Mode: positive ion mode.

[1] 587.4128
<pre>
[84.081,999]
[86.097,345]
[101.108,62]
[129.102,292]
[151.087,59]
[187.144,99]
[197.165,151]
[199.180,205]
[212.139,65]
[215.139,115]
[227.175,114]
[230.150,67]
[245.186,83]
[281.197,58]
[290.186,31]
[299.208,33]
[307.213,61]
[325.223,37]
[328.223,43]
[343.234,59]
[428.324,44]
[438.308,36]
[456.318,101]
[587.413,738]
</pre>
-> Ion C28H55N6O7+, likely [M+H]+ of C28H54N6O7; structure open. RT = 320 s.
Annotated peaks: 84.081: C5H10N+ | 86.097: C5H12N+ | 101.108: C5H13N2+ | 129.102: C6H13N2O+ | 151.087: C8H11N2O+ | 187.144: C9H19N2O2+ | 197.165: C11H21N2O+ | 199.180: C11H23N2O+ | 212.139: C10H18N3O2+ | 215.139: C10H19N2O3+ | 227.175: C12H23N2O2+ | 230.150: C10H20N3O3+ | 245.186: C12H25N2O3+ | 343.234: C16H31N4O4+ | 428.324: C21H42N5O4+ | 456.318: C22H42N5O5+ | 587.413: C28H55N6O7+ (precursor)

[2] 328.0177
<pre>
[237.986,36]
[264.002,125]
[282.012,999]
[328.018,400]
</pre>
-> Ion C13H15BrNO4+, likely [M+H]+ of C13H14BrNO4; structure open. RT = 315 s.
Annotated peaks: 264.002: C12H11BrNO+ loss of CH2O2 + H2O | 282.012: C12H13BrNO2+ loss of CH2O2 | 328.018: C13H15BrNO4+ (precursor)
Structure candidates for C13H14BrNO4 [M+H]+, most likely first: 0.21 5-[[(2-bromobenzoyl)amino]methyl]oxolane-2-carboxylic acid, O=C(NCC1CCC(C(=O)O)O1)c1ccccc1Br | 0.79 other

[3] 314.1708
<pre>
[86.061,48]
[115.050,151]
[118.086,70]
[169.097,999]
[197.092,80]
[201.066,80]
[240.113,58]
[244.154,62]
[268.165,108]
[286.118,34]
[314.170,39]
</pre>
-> Ion C14H24N3O5+, likely [M+H]+ of C14H23N3O5; structure open. Class: Carboxylic acids and derivatives. RT = 326 s.
Annotated peaks: 86.061: C4H8NO+ | 115.050: C4H7N2O2+ | 118.086: C5H12NO2+ | 169.097: C8H13N2O2+ | 197.092: C9H13N2O3+ | 201.066: C11H9N2O2+ | 244.154: C12H22NO4+ loss of C2H2N2O | 268.165: C13H22N3O3+ loss of CH2O2 | 314.170: C14H24N3O5+ (precursor)

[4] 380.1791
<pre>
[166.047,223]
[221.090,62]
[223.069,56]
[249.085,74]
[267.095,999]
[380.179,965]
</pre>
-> Composition C16H27N3NaO6+; not identified further. This ion alone may not settle the call. RT = 316 s.
Annotated peaks: 166.047: C6H9NNaO3+ | 221.090: C9H14N2NaO3+ | 223.069: C8H12N2NaO4+ | 249.085: C10H14N2NaO4+ | 267.095: C10H16N2NaO5+ | 380.179: C16H27N3NaO6+ (precursor)

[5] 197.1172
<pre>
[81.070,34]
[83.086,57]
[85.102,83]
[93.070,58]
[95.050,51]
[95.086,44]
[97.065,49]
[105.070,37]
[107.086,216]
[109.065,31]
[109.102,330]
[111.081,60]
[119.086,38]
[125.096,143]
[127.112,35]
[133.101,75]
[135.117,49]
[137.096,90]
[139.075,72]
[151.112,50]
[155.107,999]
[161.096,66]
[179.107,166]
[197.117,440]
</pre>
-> Composition C11H17O3+; not identified further. RT = 316 s.
Annotated peaks: 83.086: C6H11+ | 85.102: C6H13+ | 93.070: C7H9+ | 95.050: C6H7O+ | 95.086: C7H11+ | 97.065: C6H9O+ | 107.086: C8H11+ loss of C3H6O3 | 109.102: C8H13+ loss of C3H4O3 | 111.081: C7H11O+ loss of C4H6O2 | 125.096: C8H13O+ loss of C3H4O2 | 133.101: C10H13+ loss of CH2O2 + H2O | 135.117: C10H15+ loss of CH2O3 | 137.096: C9H13O+ loss of C2H4O2 | 139.075: C8H11O2+ loss of C3H6O | 151.112: C10H15O+ loss of CH2O2 | 155.107: C9H15O2+ loss of C2H2O | 161.096: C11H13O+ loss of 2 H2O | 179.107: C11H15O2+ loss of H2O | 197.117: C11H17O3+ (precursor)

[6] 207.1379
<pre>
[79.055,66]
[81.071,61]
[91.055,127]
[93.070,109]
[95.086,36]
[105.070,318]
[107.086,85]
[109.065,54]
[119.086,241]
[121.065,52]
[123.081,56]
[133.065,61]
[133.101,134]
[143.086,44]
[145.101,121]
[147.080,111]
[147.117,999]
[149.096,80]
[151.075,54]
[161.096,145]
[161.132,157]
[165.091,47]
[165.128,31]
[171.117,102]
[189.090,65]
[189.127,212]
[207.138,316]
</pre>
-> Composition C13H19O2+; not identified further. RT = 320 s.
Annotated peaks: 79.055: C6H7+ | 81.071: C6H9+ | 91.055: C7H7+ | 93.070: C7H9+ | 105.070: C8H9+ | 107.086: C8H11+ | 109.065: C7H9O+ loss of C6H10O | 119.086: C9H11+ loss of C4H8O2 | 121.065: C8H9O+ loss of C5H10O | 123.081: C8H11O+ loss of C5H8O | 133.065: C9H9O+ loss of C4H10O | 133.101: C10H13+ loss of C3H6O2 | 143.086: C11H11+ loss of C2H8O2 | 145.101: C11H13+ loss of C2H6O2 | 147.080: C10H11O+ loss of C3H8O | 147.117: C11H15+ loss of C2H4O2 | 149.096: C10H13O+ loss of C3H6O | 151.075: C9H11O2+ loss of C4H8 | 161.096: C11H13O+ loss of C2H6O | 161.132: C12H17+ loss of CH2O2 | 165.091: C10H13O2+ loss of C3H6 | 171.117: C13H15+ loss of 2 H2O | 189.127: C13H17O+ loss of H2O | 207.138: C13H19O2+ (precursor)

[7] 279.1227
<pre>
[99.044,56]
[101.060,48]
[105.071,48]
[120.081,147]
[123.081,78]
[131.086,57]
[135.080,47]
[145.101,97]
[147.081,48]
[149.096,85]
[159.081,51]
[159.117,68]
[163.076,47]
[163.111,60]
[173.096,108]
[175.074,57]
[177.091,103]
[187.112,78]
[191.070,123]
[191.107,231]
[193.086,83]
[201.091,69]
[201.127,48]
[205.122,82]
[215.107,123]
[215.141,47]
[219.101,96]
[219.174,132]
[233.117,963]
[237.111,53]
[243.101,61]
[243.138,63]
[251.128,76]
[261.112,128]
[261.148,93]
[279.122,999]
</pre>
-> Level 3: related to the [M+H-H2O]+ ion of artemisinin, CC1CCC2C(C)C(=O)OC3OC4(C)CCC1C32OO4, with +O -H2 (+13.9793 Da). 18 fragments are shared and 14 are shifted. That gives C15H19O5+. The scaffold is a hypothesis. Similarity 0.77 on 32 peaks. RT = 319 s.
Annotated peaks: 99.044: C5H7O2+ | 123.081: C8H11O+ | 131.086: C10H11+ | 135.080: C9H11O+ | 145.101: C11H13+ | 147.081: C10H11O+ | 149.096: C10H13O+ | 159.081: C11H11O+ | 159.117: C12H15+ | 163.076: C10H11O2+ | 163.111: C11H15O+ | 173.096: C12H13O+ | 177.091: C11H13O2+ | 187.112: C13H15O+ loss of C2H4O4 | 191.070: C11H11O3+ loss of C4H8O2 | 191.107: C12H15O2+ loss of C3H4O3 | 193.086: C11H13O3+ loss of C4H6O2 | 201.091: C13H13O2+ loss of C2H6O3 | 201.127: C14H17O+ loss of CH2O4 | 205.122: C13H17O2+ loss of C2H2O3 | 215.107: C14H15O2+ loss of CH2O2 + H2O | 219.101: C13H15O3+ loss of C2H4O2 | 233.117: C14H17O3+ loss of CH2O2 | 251.128: C14H19O4+ loss of CO | 279.122: C15H19O5+ (precursor)

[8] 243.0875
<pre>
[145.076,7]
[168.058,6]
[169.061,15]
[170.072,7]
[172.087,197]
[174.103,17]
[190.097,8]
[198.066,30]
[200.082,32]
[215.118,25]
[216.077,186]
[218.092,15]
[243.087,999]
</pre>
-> [M+H]+, C12H10N4O2, Cc1cc2nc3[nH]c(=O)[nH]c(=O)c3nc2cc1C, lumichrome [level 2]. Belongs to Organoheterocyclic compounds > Pteridines and derivatives. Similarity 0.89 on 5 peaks. RT = 314 s.
Annotated peaks: 172.087: C10H10N3+ loss of C2HNO2 | 198.066: C11H8N3O+ loss of CH3NO | 200.082: C11H10N3O+ loss of HNCO | 216.077: C11H10N3O2+ loss of HCN | 243.087: C12H11N4O2+ (precursor)

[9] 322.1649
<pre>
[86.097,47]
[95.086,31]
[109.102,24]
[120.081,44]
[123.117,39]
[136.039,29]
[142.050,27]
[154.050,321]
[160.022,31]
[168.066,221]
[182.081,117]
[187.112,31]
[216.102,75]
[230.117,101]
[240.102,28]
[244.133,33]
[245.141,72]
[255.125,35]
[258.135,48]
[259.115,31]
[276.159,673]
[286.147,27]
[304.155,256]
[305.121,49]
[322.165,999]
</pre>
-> Ion C17H24NO5+, likely [M+H]+ of C17H23NO5; structure open. RT = 319 s.
Annotated peaks: 86.097: C5H12N+ | 95.086: C7H11+ | 120.081: C8H10N+ | 123.117: C9H15+ | 136.039: C7H6NO2+ | 142.050: C6H8NO3+ | 154.050: C7H8NO3+ | 168.066: C8H10NO3+ | 182.081: C9H12NO3+ | 187.112: C13H15O+ | 216.102: C13H14NO2+ | 230.117: C14H16NO2+ loss of C3H8O3 | 240.102: C15H14NO2+ loss of C2H10O3 | 244.133: C15H18NO2+ loss of C2H6O3 | 245.141: C15H19NO2+• | 258.135: C12H20NO5+ loss of C5H4 | 276.159: C16H22NO3+ loss of CH2O2 | 304.155: C17H22NO4+ loss of H2O | 322.165: C17H24NO5+ (precursor)

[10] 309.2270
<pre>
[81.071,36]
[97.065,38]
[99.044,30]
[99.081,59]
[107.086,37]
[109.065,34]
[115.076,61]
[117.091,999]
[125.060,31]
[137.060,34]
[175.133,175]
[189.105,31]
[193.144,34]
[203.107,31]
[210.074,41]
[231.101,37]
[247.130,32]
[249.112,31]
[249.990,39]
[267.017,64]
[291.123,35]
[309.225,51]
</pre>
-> Ion C15H33O6+, likely [M+H]+ of C15H32O6; structure open. Class: Organooxygen compounds. RT = 328 s.
Annotated peaks: 99.081: C6H11O+ | 115.076: C6H11O2+ | 117.091: C6H13O2+ | 175.133: C9H19O3+ | 309.225: C15H33O6+ (precursor)
Structure candidates for C15H32O6 [M+H]+, most likely first: 0.09 OCCCOCCCOCCCOCCCOCCCO | 0.05 PPG (5), CC(O)COC(C)COC(C)COC(C)COC(C)CO | 0.86 other

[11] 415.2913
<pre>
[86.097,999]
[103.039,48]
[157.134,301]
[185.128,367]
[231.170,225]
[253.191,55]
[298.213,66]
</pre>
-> Ion C20H39N4O5+, likely [M+H]+ of C20H38N4O5; structure open. Class: Polypeptides. RT = 324 s.
Annotated peaks: 86.097: C5H12N+ | 103.039: C4H7O3+ | 157.134: C8H17N2O+ | 185.128: C9H17N2O2+ | 231.170: C11H23N2O3+ | 253.191: C14H25N2O2+ | 298.213: C15H28N3O3+

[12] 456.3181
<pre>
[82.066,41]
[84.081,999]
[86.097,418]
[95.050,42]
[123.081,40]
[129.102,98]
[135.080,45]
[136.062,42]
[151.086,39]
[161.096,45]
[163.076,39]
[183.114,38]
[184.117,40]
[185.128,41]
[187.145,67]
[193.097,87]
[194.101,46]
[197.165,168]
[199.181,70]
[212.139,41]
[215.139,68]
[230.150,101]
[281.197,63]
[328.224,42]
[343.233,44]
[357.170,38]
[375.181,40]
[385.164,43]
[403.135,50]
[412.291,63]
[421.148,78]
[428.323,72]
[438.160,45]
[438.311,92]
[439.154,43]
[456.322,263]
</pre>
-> Composition C22H42N5O5+; not identified further. RT = 321 s.
Annotated peaks: 82.066: C5H8N+ | 84.081: C5H10N+ | 86.097: C5H12N+ | 95.050: C6H7O+ | 129.102: C6H13N2O+ | 135.080: C9H11O+ | 136.062: C5H6N5+ | 161.096: C11H13O+ | 185.128: C9H17N2O2+ | 187.145: C9H19N2O2+ | 193.097: C10H13N2O2+ | 197.165: C11H21N2O+ | 199.181: C11H23N2O+ | 215.139: C10H19N2O3+ | 230.150: C10H20N3O3+ | 281.197: C14H25N4O2+ | 328.224: C16H30N3O4+ | 428.323: C21H42N5O4+ loss of CO | 456.322: C22H42N5O5+ (precursor)

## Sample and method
Source given for the study: environmental samples
MS platform: Q Exactive
Preparation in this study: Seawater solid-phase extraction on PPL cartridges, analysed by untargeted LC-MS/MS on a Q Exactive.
Extract: PPL solid-phase extraction
Material: coastal sea water DOM
Study: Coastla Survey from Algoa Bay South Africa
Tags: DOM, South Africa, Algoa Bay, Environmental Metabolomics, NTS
